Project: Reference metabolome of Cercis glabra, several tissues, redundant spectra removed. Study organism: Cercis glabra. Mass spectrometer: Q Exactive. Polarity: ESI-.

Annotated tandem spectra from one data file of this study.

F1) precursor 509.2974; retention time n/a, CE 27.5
57.0345 / 5 C3H5O-
59.0139 / 76 C2H3O2-
71.0138 / 31 C3H3O2-
73.0294 / 14 C3H5O2-
83.0140 / 8 C4H3O2-
85.0296 / 22 C4H5O2-
89.0243 / 9 C3H5O3-
101.0244 / 31 C4H5O3-
113.0246 / 14 C5H5O3-
125.0242 / 7 C6H5O3-
141.0923 / 9 C8H13O2-
161.0455 / 8 C6H9O5-
285.0418 / 14
447.0922 / 7
449.2765 / 100 C22H41O9- (C2H4O2 lost)
Call: The ion is C24H45O11-. Confidence 1.00.

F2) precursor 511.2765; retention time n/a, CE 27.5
55.0189 / 7 C3H3O-
57.0346 / 5 C3H5O-
59.0139 / 78 C2H3O2-
71.0138 / 39 C3H3O2-
73.0295 / 20 C3H5O2-
83.0139 / 18 C4H3O2-
85.0296 / 24 C4H5O2-
89.0244 / 5 C3H5O3-
95.0137 / 4 C5H3O2-
99.0086 / 7 C4H3O3-
101.0245 / 51 C4H5O3-
113.0245 / 20 C5H5O3-
161.0459 / 11 C6H9O5-
305.1978 / 65 C15H29O6-
451.2560 / 100 C21H39O10- (C2H4O2 lost)
Call: Likely formula C21H40O10 ([M+CH3COO]-, ion C23H43O12-). Class: Fatty Acyls. Confidence 0.90.
Candidates for C21H40O10 [M+CH3COO]-, with the chance of each: CCCCCCCCCOC1OC(CO)C(O)C(O)C1OC1OC(C)C(O)C(O)C1O: 0.08; CCCCCCCCCOC1OC(COC2OC(C)C(O)C(O)C2O)C(O)C(O)C1O (in silico): 0.05; not listed: 0.87

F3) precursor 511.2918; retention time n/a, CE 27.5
83.0504 / 7 C5H7O-
163.1131 / 5 C11H15O-
171.1028 / 12 C9H15O3-
209.1186 / 100 C12H17O3-
227.1284 / 6 C12H19O4-
247.1331 / 4 C15H19O3-
Call: Likely formula C27H44O9 ([M-H]-, ion C27H43O9-). Class: Fatty Acyls. Confidence 0.92.

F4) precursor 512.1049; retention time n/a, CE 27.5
61.9883 / 100
65.0033 / 7 C4HO-
107.0140 / 11
125.0246 / 11 C6H5O3-
150.0324 / 9
151.0038 / 44
151.0400 / 12 C8H7O3-
152.0117 / 9
178.9989 / 7
285.0410 / 26 C15H9O6-
303.0522 / 10 C15H11O7-
449.1101 / 24
Call: The ion is best explained as C21H22NO14-.

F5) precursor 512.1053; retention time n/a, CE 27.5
61.9884 / 100
65.0033 / 7 C4HO-
107.0140 / 14
125.0241 / 5 C6H5O3-
135.0453 / 63 C8H7O2-
151.0039 / 93
287.0565 / 50 C15H11O6-
449.1095 / 44
Call: Precursor ion composition C21H22NO14-; no structure assigned.

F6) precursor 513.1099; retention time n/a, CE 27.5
57.0346 / 4 C3H5O-
59.0140 / 5 C2H3O2-
69.0346 / 6 C4H5O-
71.0138 / 10 C3H3O2-
73.0294 / 17 C3H5O2-
85.0295 / 35 C4H5O2-
87.0087 / 100 C3H3O3-
95.0138 / 5 C5H3O2-
97.0294 / 26 C5H5O2-
103.0403 / 9 C4H7O3-
113.0247 / 8 C5H5O3-
115.0038 / 9 C4H3O4-
157.0143 / 6 C6H5O5-
175.0248 / 49 C6H7O6-
217.0356 / 17 C8H9O7-
303.0727 / 26 C12H15O9-
321.0829 / 21 C12H17O10-
Call: Ion formula probably C18H25O17-. Confidence 0.76.

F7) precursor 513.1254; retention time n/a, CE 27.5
59.0138 / 17 C2H3O2-
71.0138 / 13 C3H3O2-
85.0297 / 8 C4H5O2-
109.0299 / 9 C6H5O2-
125.0244 / 14 C6H5O3-
134.0373 / 16 C8H6O2-•
148.0533 / 40 C9H8O2-•
161.0244 / 13 C9H5O3-
162.0322 / 30 C9H6O3-•
164.0480 / 10 C9H8O3-•
175.0398 / 12 C10H7O3-
177.0557 / 50 C10H9O3-
188.0481 / 9
195.0664 / 8 C10H11O4-
207.0668 / 21 C11H11O4-
247.0612 / 26 C13H11O5-
251.0564 / 100 C12H11O6-
285.0770 / 8 C16H13O5-
289.0723 / 13 C15H13O6-
291.0517 / 28 C14H11O7-
307.0823 / 8 C15H15O7-
351.0732 / 12 C16H15O9-
Call: Likely formula C22H26O14 ([M-H]-, ion C22H25O14-). Confidence 0.97.

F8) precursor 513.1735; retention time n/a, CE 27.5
59.0139 / 73 C2H3O2-
71.0139 / 35 C3H3O2-
85.0295 / 16 C4H5O2-
87.0090 / 9 C3H3O3-
89.0245 / 28 C3H5O3-
101.0245 / 21 C4H5O3-
113.0246 / 14 C5H5O3-
119.0350 / 9 C4H7O4-
122.0613 / 28 C7H8NO-
138.0565 / 9 C7H8NO2-
165.0432 / 9 C8H7NO3-•
188.0717 / 9 C11H10NO2-
202.1246 / 13 C13H16NO-
204.0671 / 8 C11H10NO3-
216.0665 / 10 C12H10NO3-
229.0984 / 8 C13H13N2O2-
231.1143 / 31 C13H15N2O2-
246.1129 / 12 C14H16NO3-
271.1092 / 36 C15H15N2O3-
451.1726 / 32 C21H27N2O9- (CH2O3 lost)
495.1639 / 8 C22H27N2O11- (H2O lost)
513.1740 / 100 C22H29N2O12- (precursor)
Call: Likely formula C22H30N2O12 ([M-H]-, ion C22H29N2O12-). Confidence 0.93.

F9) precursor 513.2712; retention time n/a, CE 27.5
59.0138 / 85 C2H3O2-
71.0141 / 5 C3H3O2-
113.0246 / 5 C5H5O3-
165.1285 / 21 C11H17O-
247.2068 / 10 C17H27O-
273.1869 / 5 C18H25O2-
291.1969 / 100 C18H27O3-
333.2080 / 6 C20H29O4-
Call: The ion is C26H41O10-. Confidence 0.99.

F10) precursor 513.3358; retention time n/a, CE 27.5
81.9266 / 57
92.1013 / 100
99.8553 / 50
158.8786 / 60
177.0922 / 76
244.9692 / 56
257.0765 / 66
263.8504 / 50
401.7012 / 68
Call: Unknown.

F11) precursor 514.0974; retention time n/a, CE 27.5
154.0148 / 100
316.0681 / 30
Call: Unknown.

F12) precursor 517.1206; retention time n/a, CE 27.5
59.0138 / 19 C2H3O2-
71.0138 / 15 C3H3O2-
85.0295 / 12 C4H5O2-
87.0088 / 13 C3H3O3-
96.9605 / 7
109.0296 / 7 C6H5O2-
111.0091 / 7 C5H3O3-
115.0039 / 27 C4H3O4-
135.0454 / 100 C8H7O2-
149.0608 / 10 C9H9O2-
157.0144 / 6 C6H5O5-
175.0250 / 33 C6H7O6-
175.0404 / 24 C10H7O3-
179.0353 / 10 C9H7O4-
203.0357 / 30 C11H7O4-
206.0224 / 7
221.0459 / 37 C11H9O5-
233.0464 / 10 C12H9O5-
265.0358 / 15 C12H9O7-
293.0672 / 11 C14H13O7-
337.0579 / 13 C15H13O9-
517.1211 / 24 C21H25O15- (precursor)
Call: Likely formula C21H26O15 ([M-H]-, ion C21H25O15-). Confidence 0.97.
